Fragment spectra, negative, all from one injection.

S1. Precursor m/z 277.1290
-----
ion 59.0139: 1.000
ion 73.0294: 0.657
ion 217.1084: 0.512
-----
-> Ion formula C12H21O7-; adduct and structure open. Confidence 0.93. Elutes at 10.8 min. Collision energy 30.
Assigned peaks: m/z 59.0139 C2H3O2- | m/z 73.0294 C3H5O2- | m/z 217.1084 C10H17O5- (C2H4O2 lost)

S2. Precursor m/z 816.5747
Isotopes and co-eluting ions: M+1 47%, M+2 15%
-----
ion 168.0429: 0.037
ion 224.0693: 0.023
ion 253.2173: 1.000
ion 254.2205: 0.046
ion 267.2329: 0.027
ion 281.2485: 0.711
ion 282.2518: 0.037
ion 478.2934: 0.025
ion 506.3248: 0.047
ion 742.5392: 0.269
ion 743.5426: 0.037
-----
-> [M+CH3COO]- of PC 16:1_18:1, C42H80NO8P (rule-based lipid annotation). Double-bond positions are not determined. Elutes at 10.8 min. Collision energy 30.
Assigned peaks: m/z 253.2173 C16H29O2- | m/z 281.2485 C18H33O2- | m/z 506.3248 C25H49NO7P- | m/z 742.5392 C41H77NO8P- (C3H6O2 lost)

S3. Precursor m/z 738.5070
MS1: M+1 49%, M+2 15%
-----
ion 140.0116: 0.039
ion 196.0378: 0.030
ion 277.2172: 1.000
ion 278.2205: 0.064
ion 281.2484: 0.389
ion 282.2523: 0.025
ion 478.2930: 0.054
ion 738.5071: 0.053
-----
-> phosphatidylethanolamine; PE 18:1_18:3; C41H74NO8P; [M-H]-. Chain lengths come from the fragments; sn-positions and double-bond positions are open. Elutes at 10.8 min. Collision energy 30.
Assigned peaks: m/z 277.2172 C18H29O2- | m/z 281.2484 C18H33O2- | m/z 478.2930 C23H45NO7P- | m/z 738.5071 precursor

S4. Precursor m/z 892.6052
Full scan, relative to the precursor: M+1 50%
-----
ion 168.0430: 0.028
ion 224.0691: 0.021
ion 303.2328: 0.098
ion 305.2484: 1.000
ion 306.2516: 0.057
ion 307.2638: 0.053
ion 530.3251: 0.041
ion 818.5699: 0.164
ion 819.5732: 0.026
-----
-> phosphatidylcholine; PC 20:3_20:3; C48H84NO8P; [M+CH3COO]-. Elutes at 10.9 min. Collision energy 30.
Assigned peaks: m/z 303.2328 C20H31O2- | m/z 305.2484 C20H33O2- | m/z 307.2638 C20H35O2- | m/z 530.3251 C27H49NO7P- | m/z 818.5699 C47H81NO8P- (C3H6O2 lost)

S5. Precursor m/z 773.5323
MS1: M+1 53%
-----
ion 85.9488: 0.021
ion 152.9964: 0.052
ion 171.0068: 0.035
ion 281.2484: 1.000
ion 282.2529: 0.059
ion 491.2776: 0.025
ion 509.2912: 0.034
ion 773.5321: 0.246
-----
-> phosphatidylglycerol (or its isomer BMP); PG 18:1_18:1; C42H79O10P; [M-H]-. Elutes at 10.9 min. Collision energy 30.
Assigned peaks: m/z 152.9964 C3H6O5P- | m/z 281.2484 C18H33O2- | m/z 773.5321 precursor

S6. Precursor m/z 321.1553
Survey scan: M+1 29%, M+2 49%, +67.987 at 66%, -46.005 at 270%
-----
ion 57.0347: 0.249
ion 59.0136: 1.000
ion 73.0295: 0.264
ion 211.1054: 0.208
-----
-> Ion formula C14H25O8-; adduct and structure open. Confidence 0.91. Elutes at 11.0 min. Collision energy 30.
Assigned peaks: m/z 57.0347 C3H5O- | m/z 59.0136 C2H3O2- | m/z 73.0295 C3H5O2-

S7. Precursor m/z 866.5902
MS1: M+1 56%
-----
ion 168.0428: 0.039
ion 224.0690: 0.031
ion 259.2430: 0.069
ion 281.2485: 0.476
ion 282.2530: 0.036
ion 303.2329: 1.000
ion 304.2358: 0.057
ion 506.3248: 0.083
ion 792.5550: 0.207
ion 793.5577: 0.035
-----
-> PC 18:1_20:4, C46H82NO8P, [M+CH3COO]-; phosphatidylcholine by its class-specific fragments. Elutes at 11.0 min. Collision energy 30.
Assigned peaks: m/z 259.2430 C19H31- | m/z 281.2485 C18H33O2- | m/z 303.2329 C20H31O2- | m/z 506.3248 C25H49NO7P- | m/z 792.5550 C45H79NO8P- (C3H6O2 lost)

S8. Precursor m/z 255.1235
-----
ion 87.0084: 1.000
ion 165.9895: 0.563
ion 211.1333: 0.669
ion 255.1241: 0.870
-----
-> Ion formula C13H19O5-; adduct and structure open. Confidence 0.96. Elutes at 11.0 min. Collision energy 30.
Assigned peaks: m/z 87.0084 C3H3O3- | m/z 211.1333 C12H19O3- (CO2 lost) | m/z 255.1241 precursor
Chance of each structure for C13H20O5 [M-H]-: Tricladic acid B, C=C(C(=O)O)C(=CCCCCC(O)CC)C(=O)O 0.06 | Tricladic acid A, C=C(C(=O)O)C(=CCCCCCC(C)O)C(=O)O 0.06 | other 0.88

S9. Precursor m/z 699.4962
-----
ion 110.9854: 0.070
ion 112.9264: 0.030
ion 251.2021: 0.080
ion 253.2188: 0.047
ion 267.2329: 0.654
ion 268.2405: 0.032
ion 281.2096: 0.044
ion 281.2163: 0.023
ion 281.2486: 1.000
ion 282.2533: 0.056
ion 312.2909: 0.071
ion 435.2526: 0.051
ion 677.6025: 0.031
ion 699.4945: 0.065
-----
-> Likely formula C39H73O8P ([M-H]-, ion C39H72O8P-). Class: Glycerophospholipids. Confidence 0.99. Elutes at 11.0 min. Collision energy 30.
Assigned peaks: m/z 110.9854 CH4O4P- | m/z 251.2021 C16H27O2- | m/z 267.2329 C17H31O2- | m/z 281.2486 C18H33O2- | m/z 435.2526 C21H40O7P- | m/z 699.4945 precursor
Chance of each structure for C39H73O8P [M-H]-: CCCCCCCC=CCCCCCCCC(=O)OC(COC(=O)CCCCCCCC=CCCCCCCCC)COP(=O)(O)OC 0.21 | CCCCCCCC=CCCCCCCCC(=O)OCC(COP(=O)(O)OC)OC(=O)CCCCCCCC=CCCCCCCCC 0.21 | CCCCCCC=CCC=CCCCCCCCC(=O)OC(COC(=O)CCCCCCCCCCCCCCC)COP(=O)(O)OC 0.05 | other 0.53

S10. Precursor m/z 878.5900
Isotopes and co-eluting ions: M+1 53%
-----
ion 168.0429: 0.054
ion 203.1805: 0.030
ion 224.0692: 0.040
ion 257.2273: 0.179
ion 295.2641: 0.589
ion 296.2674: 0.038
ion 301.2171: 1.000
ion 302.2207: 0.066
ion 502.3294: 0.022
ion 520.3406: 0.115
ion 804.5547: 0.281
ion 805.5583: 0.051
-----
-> Fragments are those of a phosphatidylcholine. Mass fits PC 19:1_20:5, C47H82NO8P, as [M+CH3COO]-. Double-bond positions are not determined. Elutes at 11.0 min. Collision energy 30.
Assigned peaks: m/z 168.0429 C4H11NO4P- | m/z 224.0692 C7H15NO5P- | m/z 257.2273 C19H29- | m/z 295.2641 C19H35O2- | m/z 301.2171 C20H29O2- | m/z 520.3406 C26H51NO7P- | m/z 804.5547 C46H79NO8P- (C3H6O2 lost)

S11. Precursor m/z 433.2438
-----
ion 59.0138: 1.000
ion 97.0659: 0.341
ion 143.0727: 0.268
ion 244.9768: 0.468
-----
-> Ion formula C21H37O9-; adduct and structure open. Another ion of the same compound would help confirm this. Confidence 0.90. Elutes at 11.1 min. Collision energy 30.
Assigned peaks: m/z 59.0138 C2H3O2- | m/z 97.0659 C6H9O-

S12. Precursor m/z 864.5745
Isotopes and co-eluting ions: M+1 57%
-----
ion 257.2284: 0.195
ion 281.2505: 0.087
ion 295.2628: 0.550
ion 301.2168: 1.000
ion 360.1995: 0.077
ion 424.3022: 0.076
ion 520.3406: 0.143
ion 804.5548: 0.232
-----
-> Fragments are those of a phosphatidylcholine. Mass fits PC 19:1_20:5, C47H82NO8P, as [M+HCOO]-. Chain lengths come from the fragments; sn-positions and double-bond positions are open. Elutes at 11.1 min. Collision energy 30.
Assigned peaks: m/z 301.2168 C20H29O2- | m/z 520.3406 C26H51NO7P- | m/z 804.5548 C46H79NO8P- (C2H4O2 lost)

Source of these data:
Species: Caenorhabditis elegans
Mass spectrometer: Thermo Orbitrap ID-X Tribrid
Time: day 1 adult
Medium: NGM plates with OP50, 51 mM NaCl
Material: whole worms (day 1 adults)
Method: negative mode lipidomics, C18
Genotype: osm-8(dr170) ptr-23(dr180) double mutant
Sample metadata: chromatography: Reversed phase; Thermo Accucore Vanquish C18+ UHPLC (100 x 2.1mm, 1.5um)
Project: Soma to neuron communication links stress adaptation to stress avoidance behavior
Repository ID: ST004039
